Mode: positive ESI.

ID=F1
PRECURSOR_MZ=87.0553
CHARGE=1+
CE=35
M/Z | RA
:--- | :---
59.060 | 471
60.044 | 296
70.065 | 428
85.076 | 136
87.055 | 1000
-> C3H7N2O+; most likely C3H6N2O as [M+H]+. No structure assigned. Likely class: Carboxylic acids and derivatives. tR 6.1 min.
Candidates for C3H6N2O [M+H]+, with the chance of each: N-methanimidoyl-N-methylformamide, CN(C=N)C=O 29%; 3-aminoazetidin-2-one, NC1CNC1=O 7%; N-(methyliminomethyl)formamide, CN=CNC=O 5%; something else 59%
Peak formulas, by exact mass: 59.060 C2H7N2+; 60.044 C2H6NO+; 87.055 precursor

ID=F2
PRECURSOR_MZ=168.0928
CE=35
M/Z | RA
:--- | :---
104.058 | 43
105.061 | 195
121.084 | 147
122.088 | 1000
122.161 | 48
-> Unassigned. tR 6.1 min.

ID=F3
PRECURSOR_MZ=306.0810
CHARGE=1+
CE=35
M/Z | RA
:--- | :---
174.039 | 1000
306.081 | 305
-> C10H13N5NaO5+; most likely C10H13N5O5 as [M+Na]+. No structure assigned. Likely class: Purine nucleosides. This ion alone may not settle the call. tR 6.1 min.
Peak formulas, by exact mass: 174.039 C5H5N5NaO+; 306.081 precursor

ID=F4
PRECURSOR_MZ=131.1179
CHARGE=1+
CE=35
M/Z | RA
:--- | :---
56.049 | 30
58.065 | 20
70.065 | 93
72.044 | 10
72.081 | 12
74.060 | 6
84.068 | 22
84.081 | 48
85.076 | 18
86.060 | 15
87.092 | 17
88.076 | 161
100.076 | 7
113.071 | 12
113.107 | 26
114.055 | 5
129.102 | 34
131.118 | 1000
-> C6H14N2O, [M+H]+: 1-Piperazineethanol or an isomer (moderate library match). C1CN(CCO)CCN1. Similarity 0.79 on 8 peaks. tR 6.1 min.
Peak formulas, by exact mass: 56.049 C3H6N+; 58.065 C3H8N+; 70.065 C4H8N+; 84.081 C5H10N+; 88.076 C4H10NO+; 113.107 C6H13N2+; 131.118 precursor

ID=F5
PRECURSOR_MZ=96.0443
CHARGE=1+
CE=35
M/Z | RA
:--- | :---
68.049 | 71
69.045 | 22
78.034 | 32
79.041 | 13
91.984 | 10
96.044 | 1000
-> C5H6NO+; most likely C5H5NO as [M+H]+. No structure assigned. tR 6.2 min.
Candidates for C5H5NO [M+H]+, with the chance of each: 3-hydroxypyridine, Oc1cccnc1 30%; 2-Pyridone, O=c1cccc[nH]1 11%; 4-Pyridinol, O=c1cc[nH]cc1 10%; something else 49%
Peak formulas, by exact mass: 68.049 C4H6N+; 78.034 C5H4N+; 79.041 C5H5N+•; 96.044 precursor

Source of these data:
Organism or sample type: Homo sapiens
Instrument: Thermo Orbitrap Fusion Lumos Tribrid
Study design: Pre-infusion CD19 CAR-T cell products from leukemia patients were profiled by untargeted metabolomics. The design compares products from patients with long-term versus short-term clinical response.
This injection: method: HILIC positive mode; material: pre-infusion CD19 CAR-T cells; clinical group: leukemia; outcome: Long term responders; sample source: CAR-T cells
Data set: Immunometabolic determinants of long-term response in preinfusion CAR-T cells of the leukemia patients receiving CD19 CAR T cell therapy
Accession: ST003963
